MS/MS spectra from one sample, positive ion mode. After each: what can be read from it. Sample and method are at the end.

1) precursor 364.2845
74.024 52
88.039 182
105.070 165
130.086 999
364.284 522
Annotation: The ion is C22H38NO3+. Estimated probability 0.99. It comes off at 10.0 min.
Peak formulas, by exact mass: 74.024 = C2H4NO2+; 88.039 = C3H6NO2+; 105.070 = C8H9+; 130.086 = C6H12NO2+; 364.284 = C22H38NO3+ (precursor)

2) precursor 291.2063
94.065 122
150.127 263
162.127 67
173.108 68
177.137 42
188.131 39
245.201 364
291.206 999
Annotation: C17H27N2O2+; most likely C17H26N2O2 as [M+H]+. No structure assigned. Estimated probability 0.85. It comes off at 8.9 min.
Peak formulas, by exact mass: 94.065 = C6H8N+ (loss of C11H19NO2); 150.127 = C10H16N+ (loss of C7H11NO2); 162.127 = C11H16N+ (loss of C6H11NO2); 173.108 = C11H13N2+ (loss of C6H14O2); 188.131 = C12H16N2+•; 245.201 = C16H25N2+ (loss of CH2O2); 291.206 = C17H27N2O2+ (precursor)

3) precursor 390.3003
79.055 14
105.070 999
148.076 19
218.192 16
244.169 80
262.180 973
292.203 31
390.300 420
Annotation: C24H40NO3+; most likely C24H39NO3 as [M+H]+. No structure assigned. Estimated probability 0.85. It comes off at 10.6 min.
Peak formulas, by exact mass: 105.070 = C8H9+; 244.169 = C16H22NO+ (loss of C8H18O2); 262.180 = C16H24NO2+ (loss of C8H16O); 390.300 = C24H40NO3+ (precursor)

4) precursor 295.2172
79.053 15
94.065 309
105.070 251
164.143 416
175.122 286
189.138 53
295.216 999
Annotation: The ion is C20H27N2+. Estimated probability 0.96. It comes off at 10.8 min.
Peak formulas, by exact mass: 94.065 = C6H8N+; 105.070 = C8H9+ (loss of C12H18N2); 164.143 = C11H18N+ (loss of C9H9N); 175.122 = C11H15N2+ (loss of C9H12); 189.138 = C12H17N2+ (loss of C8H10); 295.216 = C20H27N2+ (precursor)

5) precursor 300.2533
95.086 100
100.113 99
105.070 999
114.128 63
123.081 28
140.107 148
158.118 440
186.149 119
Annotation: Ion formula probably C17H34NO3+. Estimated probability 0.82. It comes off at 9.0 min.
Peak formulas, by exact mass: 95.086 = C7H11+; 100.113 = C6H14N+; 105.070 = C8H9+ (loss of C9H25NO3); 114.128 = C7H16N+ (loss of C10H18O3); 140.107 = C8H14NO+ (loss of C9H20O2); 158.118 = C8H16NO2+ (loss of C9H18O); 186.149 = C10H20NO2+ (loss of C7H14O)

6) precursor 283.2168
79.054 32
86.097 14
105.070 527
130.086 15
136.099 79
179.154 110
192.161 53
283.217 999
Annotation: The ion is C19H27N2+. Estimated probability 0.99. It comes off at 9.0 min.
Peak formulas, by exact mass: 79.054 = C6H7+; 105.070 = C8H9+ (loss of C11H18N2); 136.099 = C8H12N2+•; 179.154 = C11H19N2+ (loss of C8H8); 192.161 = C12H20N2+•; 283.217 = C19H27N2+ (precursor)

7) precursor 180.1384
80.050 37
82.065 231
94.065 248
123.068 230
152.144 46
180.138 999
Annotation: The ion is C11H18NO+. Estimated probability 1.00. It comes off at 11.0 min.
Peak formulas, by exact mass: 80.050 = C5H6N+ (loss of C6H12O); 82.065 = C5H8N+ (loss of C6H10O); 94.065 = C6H8N+ (loss of C5H10O); 123.068 = C7H9NO+•; 152.144 = C10H18N+ (loss of CO); 180.138 = C11H18NO+ (precursor)

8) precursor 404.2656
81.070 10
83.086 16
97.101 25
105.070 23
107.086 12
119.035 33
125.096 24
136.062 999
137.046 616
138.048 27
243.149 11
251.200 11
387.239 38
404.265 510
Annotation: C21H34N5O3+; most likely C21H33N5O3 as [M+H]+. No structure assigned. Likely class: Imidazopyrimidines. Estimated probability 0.99. It comes off at 9.3 min.
Peak formulas, by exact mass: 136.062 = C5H6N5+; 137.046 = C5H5N4O+; 404.265 = C21H34N5O3+ (precursor)
Structure candidates for C21H33N5O3 [M+H]+, most likely first: O=C(O)CCCCCCCCCCCCCCC(=O)Nc1ncnc2nc[nH]c12 (in silico): 20%; not listed: 80%

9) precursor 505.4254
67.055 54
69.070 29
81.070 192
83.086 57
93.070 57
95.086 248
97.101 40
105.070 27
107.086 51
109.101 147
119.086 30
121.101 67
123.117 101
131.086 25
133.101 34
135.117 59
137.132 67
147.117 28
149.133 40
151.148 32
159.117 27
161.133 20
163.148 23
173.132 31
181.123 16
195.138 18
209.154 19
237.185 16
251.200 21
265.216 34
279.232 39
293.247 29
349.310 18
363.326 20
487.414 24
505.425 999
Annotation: The ion is C32H57O4+. Estimated probability 0.99. It comes off at 11.6 min.
Peak formulas, by exact mass: 67.055 = C5H7+; 69.070 = C5H9+; 81.070 = C6H9+; 83.086 = C6H11+; 93.070 = C7H9+; 95.086 = C7H11+; 97.101 = C7H13+; 105.070 = C8H9+; 107.086 = C8H11+; 109.101 = C8H13+; 119.086 = C9H11+; 121.101 = C9H13+; 123.117 = C9H15+; 131.086 = C10H11+; 133.101 = C10H13+; 135.117 = C10H15+; 137.132 = C10H17+; 147.117 = C11H15+; 149.133 = C11H17+; 151.148 = C11H19+; 159.117 = C12H15+; 161.133 = C12H17+; 163.148 = C12H19+; 173.132 = C13H17+; 181.123 = C11H17O2+; 195.138 = C12H19O2+; 209.154 = C13H21O2+; 237.185 = C15H25O2+; 251.200 = C16H27O2+; 265.216 = C17H29O2+; 279.232 = C18H31O2+; 293.247 = C19H33O2+; 349.310 = C23H41O2+ (loss of C9H16O2); 363.326 = C24H43O2+ (loss of C8H14O2); 487.414 = C32H55O3+ (loss of H2O); 505.425 = C32H57O4+ (precursor)

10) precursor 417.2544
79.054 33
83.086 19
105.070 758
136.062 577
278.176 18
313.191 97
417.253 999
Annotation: Unassigned. It comes off at 10.7 min.

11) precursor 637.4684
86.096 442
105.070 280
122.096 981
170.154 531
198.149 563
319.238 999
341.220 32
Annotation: The ion is C38H61N4O4+. Estimated probability 0.99. It comes off at 10.2 min.
Peak formulas, by exact mass: 86.096 = C5H12N+; 105.070 = C8H9+; 122.096 = C8H12N+; 170.154 = C10H20NO+; 198.149 = C11H20NO2+; 319.238 = C19H31N2O2+

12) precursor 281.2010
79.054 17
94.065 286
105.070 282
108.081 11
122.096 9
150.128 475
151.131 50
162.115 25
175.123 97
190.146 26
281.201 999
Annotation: C19H25N2+; most likely C19H24N2 as [M+H]+. No structure assigned. Estimated probability 0.92. It comes off at 10.0 min.
Peak formulas, by exact mass: 94.065 = C6H8N+ (loss of C13H17N); 105.070 = C8H9+ (loss of C11H16N2); 150.128 = C10H16N+ (loss of C9H9N); 175.123 = C11H15N2+ (loss of C8H10); 281.201 = C19H25N2+ (precursor)

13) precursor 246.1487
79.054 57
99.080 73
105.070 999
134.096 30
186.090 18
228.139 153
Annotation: C15H20NO2+; most likely C15H19NO2 as [M+H]+. No structure assigned. Estimated probability 0.97. It comes off at 9.1 min.
Peak formulas, by exact mass: 79.054 = C6H7+ (loss of C9H13NO2); 99.080 = C6H11O+ (loss of C9H9NO); 105.070 = C8H9+ (loss of C7H11NO2); 228.139 = C15H18NO+ (loss of H2O)

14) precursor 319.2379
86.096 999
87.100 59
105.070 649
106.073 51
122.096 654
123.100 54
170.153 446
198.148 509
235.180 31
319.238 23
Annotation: The ion is C19H31N2O2+. Estimated probability 1.00. It comes off at 10.2 min.
Peak formulas, by exact mass: 86.096 = C5H12N+; 105.070 = C8H9+; 122.096 = C8H12N+ (loss of C11H19NO2); 170.153 = C10H20NO+ (loss of C9H11NO); 198.148 = C11H20NO2+ (loss of C8H11N); 319.238 = C19H31N2O2+ (precursor)

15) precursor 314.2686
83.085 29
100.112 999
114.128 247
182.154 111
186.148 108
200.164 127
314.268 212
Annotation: The ion is C18H36NO3+. Estimated probability 1.00. It comes off at 9.2 min.
Peak formulas, by exact mass: 100.112 = C6H14N+; 114.128 = C7H16N+; 182.154 = C11H20NO+ (loss of C7H16O2); 186.148 = C10H20NO2+ (loss of C8H16O); 200.164 = C11H22NO2+ (loss of C7H14O); 314.268 = C18H36NO3+ (precursor)

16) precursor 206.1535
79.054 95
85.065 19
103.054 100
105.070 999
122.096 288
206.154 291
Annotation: C13H20NO+; most likely C13H19NO as [M+H]+. No structure assigned. Estimated probability 0.98. It comes off at 8.6 min.
Peak formulas, by exact mass: 79.054 = C6H7+ (loss of C7H13NO); 103.054 = C8H7+ (loss of C5H13NO); 105.070 = C8H9+ (loss of C5H11NO); 122.096 = C8H12N+ (loss of C5H8O); 206.154 = C13H20NO+ (precursor)
Structure candidates for C13H19NO [M+H]+, most likely first: N-(2-phenylethyl)pentanamide, CCCCC(=O)NCCc1ccccc1: 19%; 3-methyl-n-(2-phenylethyl)butanamide, CC(C)CC(=O)NCCc1ccccc1: 19%; 2-Methylbutyric acid 2-phenylethylamide, CCC(C)C(=O)NCCc1ccccc1: 3%; not listed: 59%

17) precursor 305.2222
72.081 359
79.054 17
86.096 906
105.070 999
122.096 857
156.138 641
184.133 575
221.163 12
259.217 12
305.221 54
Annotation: C18H29N2O2+; most likely C18H28N2O2 as [M+H]+. No structure assigned. Estimated probability 0.99. It comes off at 9.4 min.
Peak formulas, by exact mass: 72.081 = C4H10N+; 86.096 = C5H12N+; 105.070 = C8H9+; 122.096 = C8H12N+ (loss of C10H17NO2); 156.138 = C9H18NO+ (loss of C9H11NO); 184.133 = C10H18NO2+ (loss of C8H11N); 305.221 = C18H29N2O2+ (precursor)
Structure candidates for C18H28N2O2 [M+H]+, most likely first: 2-(butanoylamino)-4-methyl-N-(2-phenylethyl)pentanamide, CCCC(=O)NC(CC(C)C)C(=O)NCCc1ccccc1: 13%; CCCC(=O)NC(C(=O)NCCc1ccccc1)C(C)CC (in silico): 4%; not listed: 83%

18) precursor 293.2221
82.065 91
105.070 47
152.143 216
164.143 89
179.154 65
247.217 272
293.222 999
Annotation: The ion is C17H29N2O2+. Estimated probability 0.98. It comes off at 9.8 min.
Peak formulas, by exact mass: 82.065 = C5H8N+; 105.070 = C8H9+ (loss of C9H20N2O2); 152.143 = C10H18N+ (loss of C7H11NO2); 164.143 = C11H18N+ (loss of C6H11NO2); 179.154 = C11H19N2+ (loss of C6H10O2); 247.217 = C16H27N2+ (loss of CH2O2); 293.222 = C17H29N2O2+ (precursor)

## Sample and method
Organism or sample type: Pseudoalteromonas
Acquired on: impact II
Study design: Bacteria isolated from Scleractinia corals were cultured on agar or in broth and extracted, either wet or lyophilized. Extracts were tested for activity against pathogenic Vibrio, relevant to Stony Coral Tissue Loss Disease. Media, solvent and LC-MS blanks are included.
This injection: medium: agar; strain: DL2-H3; extract: Wet
Study: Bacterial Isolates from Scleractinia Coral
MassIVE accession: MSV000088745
